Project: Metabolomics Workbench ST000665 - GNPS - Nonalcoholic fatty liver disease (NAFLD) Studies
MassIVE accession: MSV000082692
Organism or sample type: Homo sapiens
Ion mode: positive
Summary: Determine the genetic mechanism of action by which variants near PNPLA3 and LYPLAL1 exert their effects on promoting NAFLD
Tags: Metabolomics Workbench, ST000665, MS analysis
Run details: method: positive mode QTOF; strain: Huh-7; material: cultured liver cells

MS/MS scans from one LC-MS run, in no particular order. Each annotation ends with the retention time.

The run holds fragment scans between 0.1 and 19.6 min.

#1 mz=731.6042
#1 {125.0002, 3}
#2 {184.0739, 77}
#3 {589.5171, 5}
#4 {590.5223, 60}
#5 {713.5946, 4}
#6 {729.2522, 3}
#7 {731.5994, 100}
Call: sphingomyelin; SM 36:1;O2; C41H83N2O6P; [M+H]+. Only the total of carbons and double bonds is known. Retention 6.69 min.
Peak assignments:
- 184.0739 C5H15NO4P+
- 713.5946 C41H82N2O5P+ (H2O lost)

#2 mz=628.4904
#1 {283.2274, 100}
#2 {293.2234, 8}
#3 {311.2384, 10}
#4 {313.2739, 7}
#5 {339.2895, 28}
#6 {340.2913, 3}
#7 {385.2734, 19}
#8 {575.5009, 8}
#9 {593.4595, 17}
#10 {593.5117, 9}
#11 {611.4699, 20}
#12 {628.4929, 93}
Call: Head-group and chain ions give diacylglycerol: DG 14:1_22:6, C39H62O5, [M+NH4]+. Double-bond positions are not determined. Retention 6.44 min.
Peak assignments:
- 283.2274 C17H31O3+
- 311.2384 C22H31O+
- 313.2739 C19H37O3+
- 339.2895 C21H39O3+
- 385.2734 C25H37O3+
- 593.4595 C39H61O4+ (H2O + NH3 lost)
- 611.4699 C39H63O5+ (NH3 lost)
- 628.4929 precursor

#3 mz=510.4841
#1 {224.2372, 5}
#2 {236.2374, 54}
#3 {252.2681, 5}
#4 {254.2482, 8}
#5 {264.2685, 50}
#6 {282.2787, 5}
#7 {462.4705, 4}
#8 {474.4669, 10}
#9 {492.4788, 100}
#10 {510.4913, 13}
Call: Level 3: Cer 32:1;O2 | C32H63NO3 | [M+H]+. Only the total of carbons and double bonds is known. Retention 6.25 min.
Peak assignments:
- 224.2372 C15H30N+
- 236.2374 C16H30N+
- 252.2681 C17H34N+
- 254.2482 C16H32NO+
- 264.2685 C18H34N+
- 282.2787 C18H36NO+
- 474.4669 C32H60NO+ (2 H2O lost)
- 492.4788 C32H62NO2+ (H2O lost)
- 510.4913 precursor

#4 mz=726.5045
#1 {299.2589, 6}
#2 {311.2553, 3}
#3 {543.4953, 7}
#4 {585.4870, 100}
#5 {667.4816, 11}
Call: Lipid: PE 35:4 (C40H72NO8P, [M+H]+). Sum composition; the individual chains are not resolved. Retention 6.10 min.
Peak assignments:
- 299.2589 C18H35O3+
- 585.4870 C38H65O4+

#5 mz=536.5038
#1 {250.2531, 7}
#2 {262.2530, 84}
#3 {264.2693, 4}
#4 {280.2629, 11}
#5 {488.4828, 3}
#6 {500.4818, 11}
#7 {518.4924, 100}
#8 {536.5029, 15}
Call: C34H66NO3+; most likely C34H65NO3 as [M+H]+. No structure assigned. Likely class: Sphingolipids. Confidence 1.00. Retention 6.43 min.
Peak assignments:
- 250.2531 C17H32N+
- 262.2530 C18H32N+
- 280.2629 C18H34NO+
- 500.4818 C34H62NO+ (2 H2O lost)
- 518.4924 C34H64NO2+ (H2O lost)
- 536.5029 precursor

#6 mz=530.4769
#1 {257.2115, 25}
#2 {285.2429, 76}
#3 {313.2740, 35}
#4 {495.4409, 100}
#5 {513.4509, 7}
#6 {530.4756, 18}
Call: diacylglycerol; DG 28:0; C31H60O5; [M+NH4]+. Sum composition; the individual chains are not resolved. Retention 6.81 min.
Peak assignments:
- 257.2115 C15H29O3+
- 285.2429 C17H33O3+
- 313.2740 C19H37O3+
- 495.4409 C31H59O4+ (H2O + NH3 lost)
- 513.4509 C31H61O5+ (NH3 lost)
- 530.4756 precursor

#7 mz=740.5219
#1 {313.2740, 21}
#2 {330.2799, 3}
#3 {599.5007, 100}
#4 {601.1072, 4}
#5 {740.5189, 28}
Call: [M+H]+ of PE 36:4, C41H74NO8P (rule-based lipid annotation). Sum composition; the individual chains are not resolved. Retention 6.45 min.
Peak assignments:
- 313.2740 C19H37O3+
- 740.5189 precursor

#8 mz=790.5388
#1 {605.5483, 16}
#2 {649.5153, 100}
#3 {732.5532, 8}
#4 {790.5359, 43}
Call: phosphatidylethanolamine; PE 40:7; C45H76NO8P; [M+H]+. Only the total of carbons and double bonds is known. Retention 6.48 min.

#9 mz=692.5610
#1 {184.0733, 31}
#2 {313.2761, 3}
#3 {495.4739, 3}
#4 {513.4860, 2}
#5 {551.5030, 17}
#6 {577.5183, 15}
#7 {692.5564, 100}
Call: [M+H]+ of PC O-30:0, C38H78NO7P. Confidence 0.96. Retention 6.61 min.
Peak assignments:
- 184.0733 C5H15NO4P+
- 313.2761 C19H37O3+
- 513.4860 C32H65O4+
- 551.5030 C35H67O4+
- 577.5183 C37H69O4+
- 692.5564 precursor

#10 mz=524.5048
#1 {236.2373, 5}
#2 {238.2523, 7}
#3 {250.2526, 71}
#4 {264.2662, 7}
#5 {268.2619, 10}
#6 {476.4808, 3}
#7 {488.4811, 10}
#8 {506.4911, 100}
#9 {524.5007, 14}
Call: Formula C33H65NO3 ([M+H]+), rings plus double bonds: 2. No structure assigned. Retention 6.64 min.
Peak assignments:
- 236.2373 C16H30N+
- 238.2523 C16H32N+
- 250.2526 C17H32N+
- 488.4811 C33H62NO+ (2 H2O lost)
- 506.4911 C33H64NO2+ (H2O lost)
- 524.5007 precursor

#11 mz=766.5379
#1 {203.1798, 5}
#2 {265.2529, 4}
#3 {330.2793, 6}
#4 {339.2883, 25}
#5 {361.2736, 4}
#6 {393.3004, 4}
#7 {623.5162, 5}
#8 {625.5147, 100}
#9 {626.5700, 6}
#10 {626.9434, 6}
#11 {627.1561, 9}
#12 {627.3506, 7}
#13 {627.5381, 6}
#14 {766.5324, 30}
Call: [M+H]+ of PE 38:5, C43H76NO8P (rule-based lipid annotation). Sum composition; the individual chains are not resolved. Retention 6.56 min.
Peak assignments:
- 203.1798 C15H23+
- 265.2529 C18H33O+
- 330.2793 C22H36NO+
- 339.2883 C21H39O3+
- 623.5162 C38H72O4P+
- 627.5381 C41H71O4+
- 766.5324 precursor

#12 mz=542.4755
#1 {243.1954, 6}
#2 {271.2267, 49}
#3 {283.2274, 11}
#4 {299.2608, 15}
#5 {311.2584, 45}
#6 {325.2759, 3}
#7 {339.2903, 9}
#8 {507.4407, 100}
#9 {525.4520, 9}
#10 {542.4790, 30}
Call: DG 13:0_16:1, C32H60O5, [M+NH4]+; diacylglycerol by its class-specific fragments. Retention 6.56 min.
Peak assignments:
- 243.1954 C14H27O3+
- 271.2267 C16H31O3+
- 283.2274 C17H31O3+
- 299.2608 C18H35O3+
- 311.2584 C19H35O3+
- 339.2903 C21H39O3+
- 507.4407 C32H59O4+ (H2O + NH3 lost)
- 525.4520 C32H61O5+ (NH3 lost)
- 542.4790 precursor

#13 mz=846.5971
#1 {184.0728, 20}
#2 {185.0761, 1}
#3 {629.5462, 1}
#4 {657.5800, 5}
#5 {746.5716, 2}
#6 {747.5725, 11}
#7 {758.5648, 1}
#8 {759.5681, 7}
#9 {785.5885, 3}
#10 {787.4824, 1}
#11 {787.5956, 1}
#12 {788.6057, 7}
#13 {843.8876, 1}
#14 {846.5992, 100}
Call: Level 4: C49H85NO8P+. Retention 6.63 min.
Peak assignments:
- 184.0728 C5H15NO4P+
- 747.5725 C45H80O6P+ (C4H5NO2 lost)
- 759.5681 C46H80O6P+ (C3H5NO2 lost)
- 785.5885 C48H82O6P+ (CH3NO2 lost)
- 846.5992 precursor

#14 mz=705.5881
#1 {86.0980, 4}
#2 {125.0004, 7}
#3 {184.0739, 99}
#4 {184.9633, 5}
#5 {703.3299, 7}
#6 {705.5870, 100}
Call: SM 34:0;O2, C39H81N2O6P, [M+H]+; sphingomyelin by its class-specific fragments. Sum composition; the individual chains are not resolved. Retention 6.22 min.
Peak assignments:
- 125.0004 C2H6O4P+
- 184.0739 C5H15NO4P+
- 705.5870 precursor

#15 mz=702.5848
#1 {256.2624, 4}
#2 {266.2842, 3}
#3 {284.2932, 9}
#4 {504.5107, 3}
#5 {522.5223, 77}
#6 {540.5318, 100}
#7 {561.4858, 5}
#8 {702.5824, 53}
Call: Ion C40H80NO8+; neutral C40H79NO8, RDBE 2; structure open. Retention 6.47 min.
Peak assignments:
- 522.5223 C34H68NO2+
- 540.5318 C38H68O+•
- 702.5824 precursor

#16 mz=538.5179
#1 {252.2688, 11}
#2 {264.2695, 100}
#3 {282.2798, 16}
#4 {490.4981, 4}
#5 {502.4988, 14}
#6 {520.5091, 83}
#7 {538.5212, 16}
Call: [M+H]+ of Cer 18:1;O2/16:0, C34H67NO3 (rule-based lipid annotation). Retention 6.85 min.
Peak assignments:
- 252.2688 C17H34N+
- 264.2695 C18H34N+
- 282.2798 C18H36NO+
- 490.4981 C33H64NO+ (CH4O2 lost)
- 502.4988 C34H64NO+ (2 H2O lost)
- 520.5091 C34H66NO2+ (H2O lost)
- 538.5212 precursor

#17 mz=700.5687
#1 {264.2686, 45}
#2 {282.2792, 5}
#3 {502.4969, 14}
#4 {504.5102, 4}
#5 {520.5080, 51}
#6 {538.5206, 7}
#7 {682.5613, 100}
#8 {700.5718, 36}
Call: [M+H]+ of HexCer 18:1;O2/16:0, C40H77NO8 (rule-based lipid annotation). Double-bond positions are not determined. Retention 6.26 min.
Peak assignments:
- 264.2686 C18H34N+
- 282.2792 C18H36NO+
- 502.4969 C34H64NO+
- 520.5080 C34H66NO2+
- 538.5206 C34H68NO3+
- 682.5613 C40H76NO7+ (H2O lost)
- 700.5718 precursor

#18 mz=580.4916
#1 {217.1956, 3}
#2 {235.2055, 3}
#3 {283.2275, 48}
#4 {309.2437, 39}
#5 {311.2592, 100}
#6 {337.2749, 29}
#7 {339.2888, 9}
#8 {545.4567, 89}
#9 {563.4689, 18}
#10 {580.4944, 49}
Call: Fragments are those of a diacylglycerol. Mass fits DG 32:3, C35H62O5, as [M+NH4]+. Retention 6.68 min.
Peak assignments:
- 283.2275 C17H31O3+
- 309.2437 C19H33O3+
- 311.2592 C19H35O3+
- 337.2749 C21H37O3+
- 339.2888 C21H39O3+
- 545.4567 C35H61O4+ (H2O + NH3 lost)
- 563.4689 C35H63O5+ (NH3 lost)
- 580.4944 precursor

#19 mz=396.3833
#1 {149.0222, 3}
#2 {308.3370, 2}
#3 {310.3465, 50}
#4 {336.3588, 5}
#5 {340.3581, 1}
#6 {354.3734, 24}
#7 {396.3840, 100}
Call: Ion formula C25H50NO2+; adduct and structure open. Confidence 0.95. Retention 6.51 min.
Peak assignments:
- 310.3465 C21H44N+ (C4H6O2 lost)
- 354.3734 C23H48NO+ (C2H2O lost)
- 396.3840 precursor

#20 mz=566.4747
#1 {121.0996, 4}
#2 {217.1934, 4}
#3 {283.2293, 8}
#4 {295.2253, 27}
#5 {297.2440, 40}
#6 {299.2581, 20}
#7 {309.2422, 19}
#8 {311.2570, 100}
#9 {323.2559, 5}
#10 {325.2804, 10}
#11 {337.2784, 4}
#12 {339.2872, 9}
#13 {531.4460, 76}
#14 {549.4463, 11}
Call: DG 31:3, C34H60O5, [M+NH4]+; diacylglycerol by its class-specific fragments. Only the total of carbons and double bonds is known. Retention 6.60 min.
Peak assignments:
- 283.2293 C17H31O3+
- 297.2440 C18H33O3+
- 299.2581 C18H35O3+
- 309.2422 C19H33O3+
- 311.2570 C19H35O3+
- 531.4460 C34H59O4+ (H2O + NH3 lost)

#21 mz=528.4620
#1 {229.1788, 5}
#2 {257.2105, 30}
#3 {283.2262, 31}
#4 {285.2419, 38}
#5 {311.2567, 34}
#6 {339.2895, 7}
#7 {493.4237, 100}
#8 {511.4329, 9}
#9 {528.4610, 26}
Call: diacylglycerol; DG 28:1; C31H58O5; [M+NH4]+. Sum composition; the individual chains are not resolved. Retention 6.30 min.
Peak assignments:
- 257.2105 C15H29O3+
- 283.2262 C17H31O3+
- 285.2419 C17H33O3+
- 339.2895 C21H39O3+
- 493.4237 C31H57O4+ (H2O + NH3 lost)
- 528.4610 precursor

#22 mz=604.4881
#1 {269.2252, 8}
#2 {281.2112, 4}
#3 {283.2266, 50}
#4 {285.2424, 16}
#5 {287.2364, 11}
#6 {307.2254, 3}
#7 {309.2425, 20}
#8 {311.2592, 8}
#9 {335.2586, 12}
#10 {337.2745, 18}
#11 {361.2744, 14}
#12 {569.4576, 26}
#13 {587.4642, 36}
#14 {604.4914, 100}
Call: Lipid: DG 34:5 (C37H62O5, [M+NH4]+). Only the total of carbons and double bonds is known. Retention 6.60 min.
Peak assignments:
- 281.2112 C17H29O3+
- 283.2266 C17H31O3+
- 285.2424 C17H33O3+
- 287.2364 C20H31O+
- 309.2425 C19H33O3+
- 311.2592 C19H35O3+
- 335.2586 C21H35O3+
- 337.2745 C21H37O3+
- 361.2744 C23H37O3+
- 569.4576 C37H61O4+ (H2O + NH3 lost)
- 604.4914 precursor

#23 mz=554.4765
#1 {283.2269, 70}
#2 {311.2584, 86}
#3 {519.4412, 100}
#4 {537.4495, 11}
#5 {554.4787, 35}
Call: DG 14:1_16:1, C33H60O5, [M+NH4]+; diacylglycerol by its class-specific fragments. Chain lengths come from the fragments; sn-positions and double-bond positions are open. Retention 6.43 min.
Peak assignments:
- 283.2269 C17H31O3+
- 311.2584 C19H35O3+
- 519.4412 C33H59O4+ (H2O + NH3 lost)
- 537.4495 C33H61O5+ (NH3 lost)
- 554.4787 precursor

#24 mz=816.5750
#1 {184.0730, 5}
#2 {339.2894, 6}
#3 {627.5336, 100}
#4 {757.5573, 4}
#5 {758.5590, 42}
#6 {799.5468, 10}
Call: Fragments are those of a phosphatidylglycerol (or its isomer BMP). Mass fits PG 38:4, C44H79O10P, as [M+NH4]+. Only the total of carbons and double bonds is known. Retention 5.94 min.
Peak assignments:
- 339.2894 C21H39O3+
- 627.5336 C41H71O4+
- 799.5468 C44H80O10P+ (NH3 lost)

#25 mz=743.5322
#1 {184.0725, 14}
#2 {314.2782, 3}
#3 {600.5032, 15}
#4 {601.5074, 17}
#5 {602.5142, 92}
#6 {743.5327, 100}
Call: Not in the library, but it fragments like PE 36:3 offset by +0.9952 = +N -CH. Formula C40H75N2O8P, [M+H]+. The scaffold is a hypothesis. Retention 6.48 min.
Peak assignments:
- 184.0725 C9H12O4+•
- 600.5032 C38H66NO4+
- 602.5142 C38H68NO4+
- 743.5327 precursor

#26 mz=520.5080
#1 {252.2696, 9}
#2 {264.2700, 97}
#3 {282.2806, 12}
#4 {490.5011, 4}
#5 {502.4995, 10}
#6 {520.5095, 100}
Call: Ion formula C34H66NO2+; adduct and structure open. Likely class: Sphingolipids. Confidence 1.00. Retention 6.90 min.
Peak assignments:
- 252.2696 C17H34N+
- 264.2700 C18H34N+
- 282.2806 C18H36NO+
- 502.4995 C34H64NO+ (H2O lost)
- 520.5095 precursor

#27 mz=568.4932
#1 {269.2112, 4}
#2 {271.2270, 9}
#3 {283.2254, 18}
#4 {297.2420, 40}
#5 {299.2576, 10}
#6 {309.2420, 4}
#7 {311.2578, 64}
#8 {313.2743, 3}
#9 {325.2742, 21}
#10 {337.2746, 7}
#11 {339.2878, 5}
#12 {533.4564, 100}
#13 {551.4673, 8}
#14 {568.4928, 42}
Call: diacylglycerol; DG 31:2; C34H62O5; [M+NH4]+. Retention 6.77 min.
Peak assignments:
- 269.2112 C16H29O3+
- 271.2270 C16H31O3+
- 297.2420 C18H33O3+
- 299.2576 C18H35O3+
- 309.2420 C19H33O3+
- 311.2578 C19H35O3+
- 325.2742 C20H37O3+
- 337.2746 C21H37O3+
- 533.4564 C34H61O4+ (H2O + NH3 lost)
- 551.4673 C34H63O5+ (NH3 lost)
- 568.4928 precursor

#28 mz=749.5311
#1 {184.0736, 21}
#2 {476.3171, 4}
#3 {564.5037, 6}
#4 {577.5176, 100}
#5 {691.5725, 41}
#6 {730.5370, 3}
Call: C40H78O10P+; most likely C40H77O10P as [M+H]+. No structure assigned. Confidence 0.92. Retention 5.88 min.
Peak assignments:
- 184.0736 C9H12O4+•
- 577.5176 C37H69O4+

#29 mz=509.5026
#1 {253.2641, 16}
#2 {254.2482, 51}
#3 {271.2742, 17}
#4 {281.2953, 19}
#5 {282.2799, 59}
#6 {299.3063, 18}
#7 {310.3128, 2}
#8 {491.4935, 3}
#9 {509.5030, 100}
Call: C32H65N2O2+; most likely C32H64N2O2 as [M+H]+. No structure assigned. Likely class: Fatty Acyls. Confidence 0.93. Retention 6.55 min.
Possible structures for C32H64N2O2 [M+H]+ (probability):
- N-[2-(tetradecanoylamino)ethyl]hexadecanamide, CCCCCCCCCCCCCCCC(=O)NCCNC(=O)CCCCCCCCCCCCC, p=0.50
- something else, p=0.50
Peak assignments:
- 253.2641 C16H33N2+
- 254.2482 C16H32NO+
- 271.2742 C16H35N2O+
- 281.2953 C18H37N2+
- 282.2799 C18H36NO+
- 299.3063 C18H39N2O+
- 491.4935 C32H63N2O+ (H2O lost)
- 509.5030 precursor

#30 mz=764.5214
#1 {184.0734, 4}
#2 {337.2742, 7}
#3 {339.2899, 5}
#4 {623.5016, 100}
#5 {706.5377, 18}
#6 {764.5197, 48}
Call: Level 3: PE 38:6 | C43H74NO8P | [M+H]+. Only the total of carbons and double bonds is known. Retention 6.15 min.
Peak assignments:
- 337.2742 C21H37O3+
- 339.2899 C21H39O3+
- 764.5197 precursor
